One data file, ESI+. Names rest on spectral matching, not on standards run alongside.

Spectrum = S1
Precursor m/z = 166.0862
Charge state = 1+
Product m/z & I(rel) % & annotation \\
95.0597 & 16 &  \\
103.0535 & 10 & C8H7+ (CH5NO2 lost) \\
120.0802 & 100 & C8H10N+ (CH2O2 lost) \\
121.0835 & 5 &  \\
166.0864 & 15 & precursor \\
Annotation: Composition C9H12NO2+; not identified further. Class: Carboxylic acids and derivatives. Estimated probability 1.00. It comes off at 32 s.

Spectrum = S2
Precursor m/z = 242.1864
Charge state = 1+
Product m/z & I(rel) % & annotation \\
84.0802 & 16 & C5H10N+ \\
85.0386 & 5 & C3H5N2O+ \\
86.0960 & 10 & C5H12N+ \\
105.0698 & 10 & C8H9+ \\
112.0753 & 5 & C6H10NO+ \\
113.1067 & 16 & C6H13N2+ \\
122.0961 & 15 & C8H12N+ \\
129.1019 & 5 & C6H13N2O+ \\
141.1034 & 19 & C7H13N2O+ \\
152.1420 & 10 & C10H18N+ (C2H6N2O2 lost) \\
169.0999 & 3 &  \\
170.1062 & 4 &  \\
181.0955 & 4 &  \\
197.1649 & 14 & C11H21N2O+ (CH3NO lost) \\
225.1600 & 83 & C12H21N2O2+ (NH3 lost) \\
226.1624 & 11 &  \\
242.1865 & 100 & precursor \\
Annotation: Likely formula C12H23N3O2 ([M+H]+, ion C12H24N3O2+). Estimated probability 0.73. It comes off at 34 s.
Candidates for C12H23N3O2 [M+H]+, with the chance of each: 3-(4-aminobutyl)-6-(2-methylpropyl)piperazine-2,5-dione, CC(C)CC1NC(=O)C(CCCCN)NC1=O, p=0.40 | 3-(4-aminobutyl)-6-[(2S)-butan-2-yl]piperazine-2,5-dione, CCC(C)C1NC(=O)C(CCCCN)NC1=O (in silico), p=0.10 | something else, p=0.50

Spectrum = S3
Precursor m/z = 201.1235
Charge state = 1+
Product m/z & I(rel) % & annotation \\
84.0792 & 5 & C5H10N+ \\
86.0962 & 69 & C5H12N+ \\
87.1009 & 7 &  \\
110.0721 & 5 &  \\
114.0933 & 11 &  \\
126.0908 & 4 & C7H12NO+ (C2H5NO2 lost) \\
128.1076 & 14 & C7H14NO+ (C2H3NO2 lost) \\
129.0992 & 3 &  \\
141.0973 & 3 &  \\
146.9617 & 3 &  \\
153.1035 & 10 & C8H13N2O+ (CH4O2 lost) \\
155.1162 & 4 & C8H15N2O+ (CH2O2 lost) \\
156.1031 & 16 & C8H14NO2+ (CH3NO lost) \\
173.1281 & 49 & C8H17N2O2+ (CO lost) \\
174.1326 & 5 &  \\
183.1152 & 10 &  \\
201.1241 & 100 & precursor \\
Annotation: Likely formula C9H16N2O3 ([M+H]+, ion C9H17N2O3+). Class: Carboxylic acids and derivatives. Estimated probability 0.93. It comes off at 35 s.
Candidates for C9H16N2O3 [M+H]+, with the chance of each: CC(C)CC1N=C(O)C(CO)N=C1O, p=0.30 | Cyclo-(Ile-Ser), CCC(C)C1NC(=O)C(CO)NC1=O, p=0.26 | something else, p=0.44

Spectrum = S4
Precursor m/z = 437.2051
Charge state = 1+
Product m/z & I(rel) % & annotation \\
110.0701 & 8 & C5H8N3+ \\
136.0758 & 33 & C8H10NO+ \\
156.0775 & 8 & C6H10N3O2+ \\
203.1029 & 100 & C8H15N2O4+ \\
204.1047 & 10 &  \\
207.1140 & 18 & C11H15N2O2+ \\
235.1068 & 6 & C12H15N2O3+ \\
Annotation: Likely formula C20H28N4O7 ([M+H]+, ion C20H29N4O7+). Class: Polypeptides. Estimated probability 0.94. It comes off at 36 s.
Candidates for C20H28N4O7 [M+H]+, with the chance of each: CC(N)C(=O)NC(Cc1ccc(O)cc1)C(=O)N1CCCC1C(=O)NC(CO)C(=O)O (in silico), p=0.21 | something else, p=0.79

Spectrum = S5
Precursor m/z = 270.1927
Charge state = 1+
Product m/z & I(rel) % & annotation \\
86.0961 & 6 & C5H12N+ \\
98.0593 & 11 & C5H8NO+ \\
110.0576 & 2 &  \\
112.0873 & 2 & C5H10N3+ \\
113.1062 & 4 & C6H13N2+ \\
120.0821 & 2 & C8H10N+ \\
138.1266 & 3 & C9H16N+ \\
141.1029 & 4 & C7H13N2O+ \\
166.1228 & 7 & C10H16NO+ \\
183.1484 & 28 & C10H19N2O+ (C2H5N3O lost) \\
184.1541 & 2 &  \\
211.1440 & 45 & C11H19N2O2+ (CH5N3 lost) \\
212.1485 & 3 &  \\
253.1667 & 9 & C12H21N4O2+ (NH3 lost) \\
270.1919 & 100 & precursor \\
Annotation: Likely formula C12H23N5O2 ([M+H]+, ion C12H24N5O2+). Class: Carboxylic acids and derivatives. Estimated probability 0.96. It comes off at 36 s.
Candidates for C12H23N5O2 [M+H]+, with the chance of each: cyclo(L-Leu-Arg), CC(C)CC1NC(=O)C(CCCNC(=N)N)NC1=O, p=0.44 | CCC(C)C1NC(=O)C(CCCNC(=N)N)NC1=O (in silico), p=0.07 | something else, p=0.49

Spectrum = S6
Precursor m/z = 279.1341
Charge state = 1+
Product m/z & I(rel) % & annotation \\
91.0541 & 15 & C7H7+ benzyl/tropylium \\
114.0549 & 6 & C5H8NO2+ \\
116.0700 & 65 & C5H10NO2+ \\
119.0484 & 10 & C8H7O+ \\
136.0758 & 100 & C8H10NO+ tyrosine immonium \\
137.0792 & 6 &  \\
262.1094 & 4 & C14H16NO4+ (NH3 lost) \\
279.1346 & 27 & precursor \\
Annotation: tyrosyl-proline, C14H18N2O4, [M+H]+, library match (level 2). SMILES NC(Cc1ccc(O)cc1)C(=O)N1CCCC1C(=O)O. Compound class: Organic acids and derivatives > Carboxylic acids and derivatives. It comes off at 37 s.

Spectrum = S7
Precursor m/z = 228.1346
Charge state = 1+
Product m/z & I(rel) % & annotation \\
85.0392 & 8 & C3H5N2O+ \\
86.0961 & 13 & C5H12N+ \\
113.1065 & 10 & C6H13N2+ \\
141.1019 & 34 & C7H13N2O+ (C3H5NO2 lost) \\
169.0969 & 13 & C8H13N2O2+ (C2H5NO lost) \\
211.1081 & 100 & C10H15N2O3+ (NH3 lost) \\
212.1115 & 9 &  \\
228.1342 & 5 & precursor \\
Annotation: Likely formula C10H17N3O3 ([M+H]+, ion C10H18N3O3+). Class: Carboxylic acids and derivatives. Estimated probability 0.89. It comes off at 39 s.
Candidates for C10H17N3O3 [M+H]+, with the chance of each: Cordycedipeptide A, CCC(C)C1NC(=O)C(CC(N)=O)NC1=O, p=0.39 | CC(C)CC1NC(=O)C(CC(N)=O)NC1=O, p=0.20 | something else, p=0.41

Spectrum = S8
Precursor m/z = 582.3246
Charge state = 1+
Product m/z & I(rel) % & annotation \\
84.0445 & 5 & C4H6NO+ \\
84.0810 & 15 & C5H10N+ \\
129.0659 & 4 & C5H9N2O2+ \\
129.1020 & 48 & C6H13N2O+ \\
130.1054 & 3 &  \\
195.1107 & 2 &  \\
212.1025 & 2 & C9H14N3O3+ \\
215.1386 & 16 & C10H19N2O3+ \\
240.1339 & 7 & C11H18N3O3+ \\
343.2334 & 2 & C16H31N4O4+ \\
351.1678 & 2 & C16H23N4O5+ \\
368.1939 & 6 & C16H26N5O5+ \\
465.2454 & 2 &  \\
582.3248 & 100 & precursor \\
Annotation: Likely formula C26H43N7O8 ([M+H]+, ion C26H44N7O8+). Class: Polypeptides. Estimated probability 0.99. It comes off at 39 s.

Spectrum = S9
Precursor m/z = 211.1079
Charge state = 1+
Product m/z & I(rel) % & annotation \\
84.0807 & 18 & C5H10N+ \\
85.0403 & 22 & C3H5N2O+ \\
86.0955 & 39 & C5H12N+ \\
91.0534 & 7 & C7H7+ \\
98.0615 & 8 & C5H8NO+ \\
113.0337 & 7 & C4H5N2O2+ (C6H10O lost) \\
113.1076 & 44 & C6H13N2+ (C4H2O3 lost) \\
133.0374 & 7 &  \\
135.0921 & 14 & C8H11N2+ (C2H4O3 lost) \\
136.0748 & 23 & C8H10NO+ (C2H5NO2 lost) \\
141.1023 & 100 & C7H13N2O+ (C3H2O2 lost) \\
142.1024 & 7 &  \\
149.1093 & 6 &  \\
154.0721 & 6 &  \\
169.0961 & 42 & C8H13N2O2+ (C2H2O lost) \\
183.1461 & 12 &  \\
195.1116 & 14 &  \\
211.1082 & 88 & precursor \\
Annotation: Composition C10H15N2O3+; not identified further. Class: Carboxylic acids and derivatives. Estimated probability 0.99. It comes off at 41 s.
Candidates for C10H14N2O3 [M+H]+, with the chance of each: 1-acetyl-3-(2-methylpropylidene)piperazine-2,5-dione, CC(=O)N1CC(=O)NC(=CC(C)C)C1=O, p=0.12 | something else, p=0.88

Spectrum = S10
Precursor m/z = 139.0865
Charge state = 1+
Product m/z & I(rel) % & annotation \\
96.0671 & 3 &  \\
108.0675 & 4 &  \\
109.0755 & 14 & C6H9N2+ (CH2O lost) \\
110.0811 & 2 &  \\
121.0756 & 32 & C7H9N2+ (H2O lost) \\
122.0790 & 2 &  \\
139.0864 & 100 & precursor \\
Annotation: Likely formula C7H10N2O ([M+H]+, ion C7H11N2O+). Estimated probability 0.93. It comes off at 42 s.
Candidates for C7H10N2O [M+H]+, with the chance of each: 2-(3-methylpyrazin-2-yl)ethanol, Cc1nccnc1CCO, p=0.24 | 2-(6-methylpyrazin-2-yl)ethanol, Cc1cncc(CCO)n1, p=0.21 | 2-(5-methylpyrazin-2-yl)ethanol, Cc1cnc(CCO)cn1, p=0.05 | 3-(2-methyl-1H-imidazol-5-yl)prop-2-en-1-ol, Cc1ncc(C=CCO)[nH]1, p=0.03 | something else, p=0.47

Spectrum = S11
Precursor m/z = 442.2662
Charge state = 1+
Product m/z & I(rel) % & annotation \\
86.0962 & 9 & C5H12N+ \\
185.1658 & 7 & C10H21N2O+ \\
213.0867 & 5 & C9H13N2O4+ \\
230.1137 & 100 & C9H16N3O4+ \\
231.1171 & 10 &  \\
244.1292 & 24 & C10H18N3O4+ \\
Annotation: Likely formula C20H35N5O6 ([M+H]+, ion C20H36N5O6+). Estimated probability 0.98. It comes off at 43 s.
Candidates for C20H35N5O6 [M+H]+, with the chance of each: CCC(C)C(N)C(=O)NC(C(=O)N1CCCC1C(=O)NC(CC(N)=O)C(=O)O)C(C)C (in silico), p=0.08 | CC(C)CC(N)C(=O)NC(C(=O)N1CCCC1C(=O)NC(CC(N)=O)C(=O)O)C(C)C (in silico), p=0.04 | something else, p=0.88

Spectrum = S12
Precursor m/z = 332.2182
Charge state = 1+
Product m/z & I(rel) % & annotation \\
86.0958 & 100 & C5H12N+ \\
87.0998 & 4 &  \\
110.0726 & 4 &  \\
120.0654 & 4 & C4H10NO3+ \\
129.1023 & 4 & C6H13N2O+ \\
185.1646 & 74 & C10H21N2O+ \\
186.1701 & 5 &  \\
199.1810 & 24 & C11H23N2O+ \\
201.1255 & 10 &  \\
213.1593 & 47 & C11H21N2O2+ \\
219.1342 & 23 & C9H19N2O4+ \\
227.1739 & 5 & C12H23N2O2+ \\
314.2078 & 5 & C15H28N3O4+ (H2O lost) \\
332.2151 & 5 & precursor \\
Annotation: Likely formula C15H29N3O5 ([M+H]+, ion C15H30N3O5+). Estimated probability 0.96. It comes off at 43 s.
Candidates for C15H29N3O5 [M+H]+, with the chance of each: Leu-Val-Thr, CC(C)CC(N)C(=O)NC(C(=O)NC(C(=O)O)C(C)O)C(C)C, p=0.09 | Val-Leu-Thr, CC(C)CC(NC(=O)C(N)C(C)C)C(=O)NC(C(=O)O)C(C)O, p=0.05 | Ile-Val-Thr, CCC(C)C(N)C(=O)NC(C(=O)NC(C(=O)O)C(C)O)C(C)C, p=0.04 | something else, p=0.82

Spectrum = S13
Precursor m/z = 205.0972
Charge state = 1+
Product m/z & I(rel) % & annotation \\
115.0537 & 5 & C9H7+ (C2H6N2O2 lost) \\
118.0648 & 17 & C8H8N+ (C3H5NO2 lost) \\
132.0804 & 7 & C9H10N+ (C2H3NO2 lost) \\
142.0647 & 4 & C10H8N+ (CH5NO2 lost) \\
143.0724 & 8 &  \\
144.0801 & 12 & C10H10N+ (CH3NO2 lost) \\
146.0598 & 35 & C9H8NO+ (C2H5NO lost) \\
159.0914 & 9 & C10H11N2+ (CH2O2 lost) \\
170.0600 & 5 & C11H8NO+ (H2O + NH3 lost) \\
188.0706 & 100 & C11H10NO2+ (NH3 lost) \\
189.0741 & 11 &  \\
205.0974 & 4 & precursor \\
Annotation: [M+H]+ of Tryptophan (C11H12N2O2); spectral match. NC(Cc1c[nH]c2ccccc12)C(=O)O The isomer O=C(O)CNCc1c[nH]c2ccccc12 fits about as well. Compound class: Organoheterocyclic compounds / Indoles and derivatives. It comes off at 46 s.

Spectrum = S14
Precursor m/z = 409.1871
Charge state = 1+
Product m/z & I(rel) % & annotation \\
118.0647 & 10 & C8H8N+ \\
132.0810 & 4 & C9H10N+ \\
143.0724 & 5 &  \\
144.0803 & 10 & C10H10N+ \\
146.0598 & 30 & C9H8NO+ \\
159.0911 & 5 & C10H11N2+ \\
188.0704 & 100 & C11H10NO2+ \\
189.0739 & 12 &  \\
205.0972 & 54 & C11H13N2O2+ \\
206.1003 & 5 &  \\
Annotation: Composition C22H25N4O4+; not identified further. Class: Indoles and derivatives. Estimated probability 0.99. It comes off at 48 s.

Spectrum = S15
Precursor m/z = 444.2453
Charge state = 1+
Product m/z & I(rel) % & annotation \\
86.0963 & 6 & C5H12N+ \\
130.0492 & 5 & C5H8NO3+ \\
147.0762 & 11 & C5H11N2O3+ \\
173.1283 & 8 & C8H17N2O2+ \\
230.1141 & 28 & C9H16N3O4+ \\
244.1293 & 100 & C10H18N3O4+ \\
245.1325 & 10 &  \\
Annotation: Likely formula C19H33N5O7 ([M+H]+, ion C19H34N5O7+). Estimated probability 0.97. It comes off at 48 s.
Candidates for C19H33N5O7 [M+H]+, with the chance of each: CCC(C)C(NC(=O)C(N)CO)C(=O)N1CCCC1C(=O)NC(CCC(N)=O)C(=O)O (in silico), p=0.13 | CC(C)CC(NC(=O)C(N)CO)C(=O)N1CCCC1C(=O)NC(CCC(N)=O)C(=O)O (in silico), p=0.06 | something else, p=0.81

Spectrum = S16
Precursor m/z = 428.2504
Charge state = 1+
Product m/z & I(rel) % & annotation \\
86.0962 & 5 & C5H12N+ \\
130.0502 & 4 & C5H8NO3+ \\
146.0595 & 11 & C9H8NO+ \\
147.0758 & 13 & C5H11N2O3+ \\
157.1339 & 5 & C8H17N2O+ \\
188.0706 & 26 & C11H10NO2+ \\
205.0977 & 12 & C11H13N2O2+ \\
244.1292 & 100 & C10H18N3O4+ \\
245.1328 & 9 &  \\
Annotation: Likely formula C19H33N5O6 ([M+H]+, ion C19H34N5O6+). Class: Polypeptides. Estimated probability 0.97. It comes off at 48 s.
Candidates for C19H33N5O6 [M+H]+, with the chance of each: CC(C)CC(NC(=O)C(C)N)C(=O)N1CCCC1C(=O)NC(CCC(N)=O)C(=O)O (in silico), p=0.13 | CCC(C)C(NC(=O)C(C)N)C(=O)N1CCCC1C(=O)NC(CCC(N)=O)C(=O)O (in silico), p=0.08 | something else, p=0.79

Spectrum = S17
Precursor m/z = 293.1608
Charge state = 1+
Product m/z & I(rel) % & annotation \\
83.0598 & 11 & C4H7N2+ \\
86.0956 & 11 & C5H12N+ \\
95.0599 & 12 & C5H7N2+ \\
124.0871 & 7 & C6H10N3+ \\
134.0698 & 9 & C7H8N3+ \\
136.0864 & 11 & C7H10N3+ \\
137.1066 & 10 & C8H13N2+ \\
139.1225 & 18 & C8H15N2+ \\
204.1497 & 4 & C12H18N3+ (C2H3NO3 lost) \\
219.1611 & 88 & C12H19N4+ (C2H2O3 lost) \\
220.1628 & 9 &  \\
221.1766 & 32 & C12H21N4+ (C2O3 lost) \\
247.1557 & 65 & C13H19N4O+ (CH2O2 lost) \\
248.1575 & 9 &  \\
265.1653 & 14 & C13H21N4O2+ (CO lost) \\
275.1497 & 13 & C14H19N4O2+ (H2O lost) \\
293.1609 & 100 & precursor \\
Annotation: Composition C14H21N4O3+; not identified further. Class: Carboxylic acids and derivatives. Estimated probability 0.99. It comes off at 51 s.
Candidates for C14H20N4O3 [M+H]+, with the chance of each: CC(C)CC1NC=CN(C(Cc2cnc[nH]2)C(=O)O)C1=O (in silico), p=0.10 | something else, p=0.90

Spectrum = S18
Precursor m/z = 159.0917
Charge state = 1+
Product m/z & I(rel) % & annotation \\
93.0466 & 2 &  \\
114.0916 & 3 &  \\
115.0549 & 10 & C9H7+ (CH4N2 lost) \\
116.0456 & 2 &  \\
117.0578 & 20 &  \\
118.0586 & 2 &  \\
125.0021 & 2 &  \\
129.0704 & 2 &  \\
129.9940 & 2 &  \\
130.0420 & 2 &  \\
130.0638 & 26 & C9H8N+ (CH3N lost) \\
131.0694 & 6 &  \\
132.0793 & 43 & C9H10N+ (HCN lost) \\
140.0554 & 2 &  \\
142.0247 & 2 &  \\
142.0669 & 12 &  \\
143.0716 & 4 &  \\
159.0926 & 100 & precursor \\
Annotation: Likely formula C10H10N2 ([M+H]+, ion C10H11N2+). Estimated probability 0.94. It comes off at 52 s.
Candidates for C10H10N2 [M+H]+, with the chance of each: 1,2,3,4-tetrahydropyrrolo[2,3-b]indole, c1ccc2c3c([nH]c2c1)NCC3, p=0.29 | 4-(1H-pyridin-4-ylidene)-1H-pyridine, C1=CC(=C2C=CNC=C2)C=CN1, p=0.07 | 3-(aziridin-2-yl)-1H-indole, c1ccc2c(C3CN3)c[nH]c2c1, p=0.05 | 1,2,3,4-tetrahydropyrrolo[3,4-b]indole, c1ccc2c3c([nH]c2c1)CNC3, p=0.05 | 2-(1H-indol-3-yl)ethanimine, N=CCc1c[nH]c2ccccc12, p=0.04 | something else, p=0.50

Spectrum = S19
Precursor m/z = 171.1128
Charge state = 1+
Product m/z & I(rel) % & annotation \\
78.0382 & 1 &  \\
84.0893 & 1 &  \\
86.0963 & 15 & C5H12N+ (C3H3NO2 lost) \\
97.0637 & 4 & C6H9O+ (C2H6N2O lost) \\
98.0954 & 4 & C6H12N+ (C2H3NO2 lost) \\
100.0756 & 3 & C5H10NO+ (C3H5NO lost) \\
114.0420 & 1 &  \\
114.0904 & 4 & C6H12NO+ (C2H3NO lost) \\
115.0304 & 1 &  \\
115.0529 & 8 &  \\
115.1222 & 1 & C6H15N2+ (C2O2 lost) \\
126.0918 & 7 & C7H12NO+ (CH3NO lost) \\
127.0934 & 1 &  \\
141.1040 & 1 &  \\
142.0657 & 6 &  \\
143.1166 & 12 & C7H15N2O+ (CO lost) \\
144.1253 & 2 &  \\
171.1129 & 100 & precursor \\
Annotation: Likely formula C8H14N2O2 ([M+H]+, ion C8H15N2O2+). Class: Carboxylic acids and derivatives. Estimated probability 0.97. It comes off at 53 s.
Candidates for C8H14N2O2 [M+H]+, with the chance of each: CCC(C)C1NC(=O)CNC1=O, p=0.23 | 3-(2-methylpropyl)piperazine-2,5-dione, CC(C)CC1NC(=O)CNC1=O, p=0.18 | 3,3-diethylpiperazine-2,5-dione, CCC1(CC)NC(=O)CNC1=O, p=0.08 | 3-butylpiperazine-2,5-dione, CCCCC1NC(=O)CNC1=O, p=0.05 | something else, p=0.46

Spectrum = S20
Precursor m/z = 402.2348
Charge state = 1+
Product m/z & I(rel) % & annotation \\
86.0961 & 74 & C5H12N+ \\
129.1024 & 23 & C6H13N2O+ \\
133.0606 & 100 & C4H9N2O3+ \\
146.0602 & 13 & C9H8NO+ \\
157.0989 & 12 &  \\
171.1128 & 58 & C8H15N2O2+ \\
188.0700 & 49 & C11H10NO2+ \\
189.0737 & 13 &  \\
205.0976 & 16 & C11H13N2O2+ \\
225.1613 & 16 & C12H21N2O2+ \\
232.1304 & 65 &  \\
242.1875 & 10 &  \\
270.1807 & 42 & C13H24N3O3+ \\
272.1275 & 11 &  \\
289.1518 & 27 &  \\
385.2079 & 15 & C17H29N4O6+ (NH3 lost) \\
400.2374 & 31 &  \\
402.2362 & 42 & precursor \\
Annotation: Likely formula C17H31N5O6 ([M+H]+, ion C17H32N5O6+). Class: Polypeptides. Estimated probability 0.98. It comes off at 53 s.
Candidates for C17H31N5O6 [M+H]+, with the chance of each: CCC(C)C(N)C(=O)NCC(=O)NC(C(=O)NC(CC(N)=O)C(=O)O)C(C)C (in silico), p=0.07 | CC(C)CC(N)C(=O)NCC(=O)NC(C(=O)NC(CC(N)=O)C(=O)O)C(C)C (in silico), p=0.05 | something else, p=0.88

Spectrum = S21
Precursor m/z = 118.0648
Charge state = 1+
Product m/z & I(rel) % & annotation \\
91.0541 & 16 & C7H7+ (HCN lost) \\
115.0195 & 4 &  \\
115.0558 & 5 &  \\
118.0640 & 100 & precursor \\
Annotation: Composition C8H8N+; not identified further. Estimated probability 1.00. It comes off at 53 s.

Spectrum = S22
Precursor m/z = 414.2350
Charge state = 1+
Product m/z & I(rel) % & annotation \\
86.0959 & 6 & C5H12N+ \\
130.0498 & 7 & C5H8NO3+ \\
143.1177 & 7 & C7H15N2O+ \\
147.0761 & 16 & C5H11N2O3+ \\
227.1014 & 5 & C10H15N2O4+ \\
244.1296 & 100 & C10H18N3O4+ \\
245.1321 & 11 &  \\
Annotation: Likely formula C18H31N5O6 ([M+H]+, ion C18H32N5O6+). Class: Polypeptides. Estimated probability 0.99. It comes off at 55 s.
Candidates for C18H31N5O6 [M+H]+, with the chance of each: CCC(C)C(NC(=O)CN)C(=O)N1CCCC1C(=O)NC(CCC(N)=O)C(=O)O (in silico), p=0.11 | CC(C)CC(NC(=O)CN)C(=O)N1CCCC1C(=O)NC(CCC(N)=O)C(=O)O (in silico), p=0.05 | something else, p=0.84

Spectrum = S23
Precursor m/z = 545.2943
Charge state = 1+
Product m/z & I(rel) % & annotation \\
84.0433 & 5 & C4H6NO+ \\
119.0822 & 25 & C4H11N2O2+ \\
140.0698 & 8 & C7H10NO2+ \\
153.1026 & 6 & C8H13N2O+ \\
195.0765 & 12 & C9H11N2O3+ \\
215.1392 & 100 & C10H19N2O3+ \\
216.1431 & 9 &  \\
230.1150 & 54 &  \\
244.1280 & 5 & C10H18N3O4+ \\
296.1242 & 6 & C13H18N3O5+ \\
298.1770 & 8 &  \\
316.1871 & 46 &  \\
317.1907 & 9 &  \\
331.1613 & 39 & C13H23N4O6+ \\
332.1578 & 6 & C12H22N5O6+ \\
527.2847 & 22 & C23H39N6O8+ (H2O lost) \\
543.2787 & 6 &  \\
545.2921 & 9 & precursor \\
Annotation: Likely formula C23H40N6O9 ([M+H]+, ion C23H41N6O9+). Class: Carboxylic acids and derivatives. Estimated probability 0.97. It comes off at 57 s.
Candidates for C23H40N6O9 [M+H]+, with the chance of each: CC(C)C(NC(=O)C1CCCN1C(=O)C(NC(=O)C(CCC(N)=O)NC(=O)C(N)C(C)O)C(C)O)C(=O)O (in silico), p=0.22 | something else, p=0.78

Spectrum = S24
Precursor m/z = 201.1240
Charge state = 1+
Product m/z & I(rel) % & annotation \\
85.0429 & 7 &  \\
86.0960 & 55 & C5H12N+ \\
97.0681 & 4 &  \\
99.0555 & 12 & C4H7N2O+ \\
105.0701 & 5 & C8H9+ (CH8N2O3 lost) \\
127.0857 & 9 & C6H11N2O+ (C3H6O2 lost) \\
132.1073 & 4 &  \\
140.1048 & 9 &  \\
155.0824 & 97 & C7H11N2O2+ (C2H6O lost) \\
155.1177 & 10 & C8H15N2O+ (CH2O2 lost) \\
173.1277 & 46 & C8H17N2O2+ (CO lost) \\
183.1159 & 8 &  \\
201.1250 & 100 & precursor \\
Annotation: Likely formula C9H16N2O3 ([M+H]+, ion C9H17N2O3+). Class: Carboxylic acids and derivatives. Estimated probability 0.94. It comes off at 62 s.
Candidates for C9H16N2O3 [M+H]+, with the chance of each: CC(C)CC1N=C(O)C(CO)N=C1O, p=0.32 | Cyclo-(Ile-Ser), CCC(C)C1NC(=O)C(CO)NC1=O, p=0.15 | 1,3-diethyl-6-(hydroxymethyl)piperazine-2,5-dione, CCC1NC(=O)C(CO)N(CC)C1=O, p=0.06 | something else, p=0.47

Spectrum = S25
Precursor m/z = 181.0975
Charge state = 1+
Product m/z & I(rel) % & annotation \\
86.0606 & 10 & C4H8NO+ (C5H5NO lost) \\
109.0746 & 19 & C6H9N2+ (C3H4O2 lost) \\
121.0740 & 39 &  \\
122.0825 & 22 &  \\
125.0784 & 8 &  \\
132.0325 & 8 &  \\
133.0764 & 51 & C8H9N2+ (CH4O2 lost) \\
134.0792 & 17 &  \\
135.0945 & 28 &  \\
138.1313 & 9 &  \\
150.0791 & 9 &  \\
151.0853 & 11 & C8H11N2O+ (CH2O lost) \\
153.1037 & 20 & C8H13N2O+ (CO lost) \\
153.1401 & 16 &  \\
159.9764 & 8 &  \\
163.0862 & 73 & C9H11N2O+ (H2O lost) \\
164.0716 & 23 & C9H10NO2+ (NH3 lost) \\
181.0983 & 100 & precursor \\
Annotation: Composition C9H13N2O2+; not identified further. Estimated probability 0.97. It comes off at 66 s.

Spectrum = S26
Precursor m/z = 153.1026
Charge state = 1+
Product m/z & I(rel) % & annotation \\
107.0593 & 3 & C6H7N2+ (C2H6O lost) \\
122.0841 & 3 &  \\
123.0915 & 24 & C7H11N2+ (CH2O lost) \\
124.0968 & 2 &  \\
135.0923 & 25 & C8H11N2+ (H2O lost) \\
153.1029 & 100 & precursor \\
Annotation: Composition C8H13N2O+; not identified further. Estimated probability 1.00. It comes off at 66 s.

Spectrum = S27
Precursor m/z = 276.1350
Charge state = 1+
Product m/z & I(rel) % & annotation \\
84.0451 & 13 & C4H6NO+ \\
120.0808 & 85 & C8H10N+ \\
121.0843 & 5 &  \\
186.0921 & 8 & C12H12NO+ (C2H6N2O2 lost) \\
231.1131 & 73 & C13H15N2O2+ (CH3NO lost) \\
232.1153 & 9 &  \\
259.1088 & 100 & C14H15N2O3+ (NH3 lost) \\
260.1114 & 11 &  \\
276.1382 & 6 &  \\
Annotation: Composition C14H18N3O3+; not identified further. Class: Carboxylic acids and derivatives. Estimated probability 1.00. It comes off at 68 s.
Candidates for C14H17N3O3 [M+H]+, with the chance of each: Cyclo(S-Phe-S-Gln), NC(=O)CCC1NC(=O)C(Cc2ccccc2)NC1=O, p=0.30 | something else, p=0.70

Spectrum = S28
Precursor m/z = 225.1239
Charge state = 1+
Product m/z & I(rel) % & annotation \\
84.0441 & 20 & C4H6NO+ \\
84.0812 & 19 & C5H10N+ \\
86.0958 & 72 & C5H12N+ \\
120.0746 & 8 &  \\
121.0865 & 12 & C5H13O3+ \\
130.0925 & 6 &  \\
134.0977 & 100 & C9H12N+ (C2H5NO3 lost) \\
135.0984 & 7 &  \\
144.0802 & 25 & C10H10N+ (CH7NO3 lost) \\
161.0864 & 11 &  \\
161.1065 & 56 & C10H13N2+ (CH2O2 + H2O lost) \\
162.1106 & 13 &  \\
179.1167 & 17 & C10H15N2O+ (CH2O2 lost) \\
181.1315 & 9 & C10H17N2O+ (CO2 lost) \\
197.1291 & 66 & C10H17N2O2+ (CO lost) \\
201.0667 & 6 &  \\
206.1219 & 6 &  \\
225.1230 & 45 & precursor \\
Annotation: Composition C11H17N2O3+; not identified further. Estimated probability 0.98. It comes off at 70 s.
Candidates for C11H18N2O4 [M+H-H2O]+, with the chance of each: Pyroglutamylleucine, CC(C)CC(NC(=O)C1CCC(=O)N1)C(=O)O, p=0.17 | CC(C)CC1NC(=O)C(CCC(=O)O)NC1=O, p=0.06 | 3-(5-butan-2-yl-3,6-dioxopiperazin-2-yl)propanoic acid, CCC(C)C1NC(=O)C(CCC(=O)O)NC1=O, p=0.04 | something else, p=0.73

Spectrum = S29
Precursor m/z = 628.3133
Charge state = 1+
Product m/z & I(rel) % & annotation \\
84.0786 & 2 &  \\
104.0522 & 13 & C4H10NS+ \\
129.1016 & 6 & C6H13N2O+ \\
130.0878 & 3 &  \\
136.0732 & 1 &  \\
141.1014 & 1 & C7H13N2O+ \\
147.1126 & 9 & C6H15N2O2+ \\
155.0813 & 3 & C7H11N2O2+ \\
187.1098 & 2 &  \\
226.1566 & 4 &  \\
238.1224 & 2 &  \\
244.1658 & 26 & C11H22N3O3+ \\
245.1683 & 4 &  \\
314.1182 & 4 &  \\
360.6867 & 2 &  \\
385.1524 & 2 &  \\
387.2269 & 2 &  \\
628.3146 & 100 & precursor \\
Annotation: Likely formula C27H45N7O8S ([M+H]+, ion C27H46N7O8S+). Class: Polypeptides. Estimated probability 0.94. It comes off at 70 s.
Candidates for C27H45N7O8S [M+H]+, with the chance of each: CSCCC(NC(=O)C(C)NC(=O)C1CCC(=O)N1)C(=O)NC(C)C(=O)N1CCCC1C(=O)NC(CCCCN)C(=O)O (in silico), p=0.20 | something else, p=0.80

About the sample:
Study organism: Escherichia coli
Mass spectrometer: maXis 4G
Material: culture supernatant
Extract: solid-phase extraction, methanol eluate
Medium: tryptic soy broth
Data set: AMG Bloom Attack
Tags: bacteria, cultures, bloom
Repository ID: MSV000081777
